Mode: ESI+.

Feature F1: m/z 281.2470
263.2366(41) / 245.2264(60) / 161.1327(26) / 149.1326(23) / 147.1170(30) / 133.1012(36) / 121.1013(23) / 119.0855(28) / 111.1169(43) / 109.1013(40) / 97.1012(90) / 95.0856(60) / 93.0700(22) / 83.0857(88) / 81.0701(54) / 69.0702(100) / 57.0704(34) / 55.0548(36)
Ion formula C18H33O2+; adduct and structure open. Likely class: Fatty Acyls. Confidence 1.00. Retention 7.9 min.
Assigned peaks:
- 55.0548 = C4H7+
- 57.0704 = C4H9+
- 69.0702 = C5H9+
- 81.0701 = C6H9+
- 83.0857 = C6H11+
- 93.0700 = C7H9+
- 95.0856 = C7H11+
- 97.1012 = C7H13+
- 109.1013 = C8H13+
- 111.1169 = C8H15+
- 119.0855 = C9H11+
- 121.1013 = C9H13+
- 133.1012 = C10H13+
- 147.1170 = C11H15+
- 149.1326 = C11H17+
- 245.2264 = C18H29+ loss of 2 H2O
- 263.2366 = C18H31O+ loss of H2O

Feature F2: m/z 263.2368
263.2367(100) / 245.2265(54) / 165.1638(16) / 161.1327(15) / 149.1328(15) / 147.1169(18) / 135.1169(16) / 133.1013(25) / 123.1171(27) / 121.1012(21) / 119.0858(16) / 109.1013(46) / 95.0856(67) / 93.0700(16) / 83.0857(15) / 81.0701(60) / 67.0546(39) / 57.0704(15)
Ion formula C18H31O+; adduct and structure open. Likely class: Fatty Acyls. Confidence 1.00. Retention 7.9 min.
Assigned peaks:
- 57.0704 = C4H9+
- 67.0546 = C5H7+
- 81.0701 = C6H9+
- 83.0857 = C6H11+
- 93.0700 = C7H9+
- 95.0856 = C7H11+
- 109.1013 = C8H13+
- 119.0858 = C9H11+
- 121.1012 = C9H13+
- 123.1171 = C9H15+
- 133.1013 = C10H13+
- 135.1169 = C10H15+
- 147.1169 = C11H15+
- 149.1328 = C11H17+
- 161.1327 = C12H17+
- 165.1638 = C12H21+ loss of C6H10O
- 245.2265 = C18H29+ loss of H2O
- 263.2367 = C18H31O+ precursor

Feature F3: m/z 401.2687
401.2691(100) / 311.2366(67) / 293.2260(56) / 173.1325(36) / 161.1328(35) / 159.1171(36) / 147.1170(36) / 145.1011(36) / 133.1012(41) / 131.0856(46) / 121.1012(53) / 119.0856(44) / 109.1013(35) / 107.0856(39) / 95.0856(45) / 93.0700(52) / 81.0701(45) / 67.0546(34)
Ion formula C25H37O4+; adduct and structure open. Confidence 0.99. Retention 8.0 min.
Assigned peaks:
- 67.0546 = C5H7+
- 81.0701 = C6H9+
- 93.0700 = C7H9+
- 95.0856 = C7H11+
- 107.0856 = C8H11+
- 109.1013 = C8H13+
- 119.0856 = C9H11+
- 121.1012 = C9H13+
- 131.0856 = C10H11+
- 133.1012 = C10H13+
- 145.1011 = C11H13+
- 147.1170 = C11H15+
- 159.1171 = C12H15+
- 161.1328 = C12H17+
- 173.1325 = C13H17+
- 293.2260 = C22H29+
- 311.2366 = C22H31O+ loss of C3H6O3
- 401.2691 = C25H37O4+ precursor

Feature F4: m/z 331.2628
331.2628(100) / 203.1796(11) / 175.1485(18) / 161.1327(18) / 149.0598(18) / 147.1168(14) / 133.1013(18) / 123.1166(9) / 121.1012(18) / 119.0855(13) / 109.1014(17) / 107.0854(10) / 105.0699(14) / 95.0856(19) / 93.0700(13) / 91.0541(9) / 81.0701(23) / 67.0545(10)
Ion formula C22H35O2+; adduct and structure open. Likely class: Fatty Acyls. Confidence 1.00. Retention 8.0 min.
Assigned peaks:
- 67.0545 = C5H7+
- 81.0701 = C6H9+
- 91.0541 = C7H7+
- 93.0700 = C7H9+
- 95.0856 = C7H11+
- 105.0699 = C8H9+
- 107.0854 = C8H11+
- 109.1014 = C8H13+
- 119.0855 = C9H11+
- 121.1012 = C9H13+
- 123.1166 = C9H15+
- 133.1013 = C10H13+
- 147.1168 = C11H15+
- 149.0598 = C9H9O2+
- 161.1327 = C12H17+
- 175.1485 = C13H19+
- 203.1796 = C15H23+
- 331.2628 = C22H35O2+ precursor

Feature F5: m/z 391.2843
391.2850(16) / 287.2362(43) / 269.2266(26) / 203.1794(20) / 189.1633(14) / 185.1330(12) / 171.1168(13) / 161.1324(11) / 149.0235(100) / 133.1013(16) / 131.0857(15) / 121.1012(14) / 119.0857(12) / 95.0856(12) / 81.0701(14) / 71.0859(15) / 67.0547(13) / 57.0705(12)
Ion formula C24H39O4+; adduct and structure open. Confidence 0.94. Retention 8.1 min.
Assigned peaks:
- 57.0705 = C4H9+
- 67.0547 = C5H7+
- 71.0859 = C5H11+
- 81.0701 = C6H9+
- 95.0856 = C7H11+
- 119.0857 = C9H11+
- 121.1012 = C9H13+
- 131.0857 = C10H11+
- 133.1013 = C10H13+
- 149.0235 = C8H5O3+
- 161.1324 = C12H17+
- 171.1168 = C13H15+
- 185.1330 = C14H17+
- 189.1633 = C14H21+
- 203.1794 = C15H23+
- 269.2266 = C20H29+
- 287.2362 = C20H31O+
- 391.2850 = C24H39O4+ precursor

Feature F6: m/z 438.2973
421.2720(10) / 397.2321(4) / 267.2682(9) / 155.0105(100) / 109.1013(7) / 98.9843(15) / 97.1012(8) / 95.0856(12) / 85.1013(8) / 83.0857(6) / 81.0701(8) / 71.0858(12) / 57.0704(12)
Ion formula C21H45NO6P+; adduct and structure open. Confidence 0.99. Retention 8.1 min.
Possible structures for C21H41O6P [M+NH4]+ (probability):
- CPA(18:0/0:0), CCCCCCCCCCCCCCCCCC(=O)OCC1COP(=O)(O)O1: 0.45
- CCCCCCCC=CCCCCCCCCC1OCC(COP(=O)(O)O)O1: 0.03
- none of these: 0.52
Assigned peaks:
- 57.0704 = C4H9+
- 71.0858 = C5H11+
- 81.0701 = C6H9+
- 83.0857 = C6H11+
- 85.1013 = C6H13+
- 95.0856 = C7H11+
- 97.1012 = C7H13+
- 98.9843 = H4O4P+
- 109.1013 = C8H13+
- 155.0105 = C3H8O5P+
- 267.2682 = C18H35O+
- 421.2720 = C21H42O6P+ loss of NH3

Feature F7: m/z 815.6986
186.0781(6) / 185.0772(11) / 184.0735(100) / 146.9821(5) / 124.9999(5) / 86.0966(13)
[M+H]+ of SM 42:1;O2, C47H95N2O6P. Confidence 0.93. Retention 8.3 min.
Assigned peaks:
- 86.0966 = C5H12N+
- 124.9999 = C2H6O4P+
- 184.0735 = C5H15NO4P+

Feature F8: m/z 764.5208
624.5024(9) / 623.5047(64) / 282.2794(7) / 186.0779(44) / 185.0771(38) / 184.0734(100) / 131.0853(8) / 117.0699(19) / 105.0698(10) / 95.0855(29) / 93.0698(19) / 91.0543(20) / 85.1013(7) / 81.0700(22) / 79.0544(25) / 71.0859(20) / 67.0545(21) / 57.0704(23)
Ion formula C43H75NO8P+; adduct and structure open. Likely class: Glycerophospholipids. Confidence 0.95. Retention 8.5 min.
Assigned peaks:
- 57.0704 = C4H9+
- 67.0545 = C5H7+
- 71.0859 = C5H11+
- 79.0544 = C6H7+
- 81.0700 = C6H9+
- 85.1013 = C6H13+
- 91.0543 = C7H7+
- 93.0698 = C7H9+
- 95.0855 = C7H11+
- 105.0698 = C8H9+
- 117.0699 = C9H9+
- 131.0853 = C10H11+
- 184.0734 = C5H15NO4P+
- 282.2794 = C18H36NO+
- 623.5047 = C41H67O4+
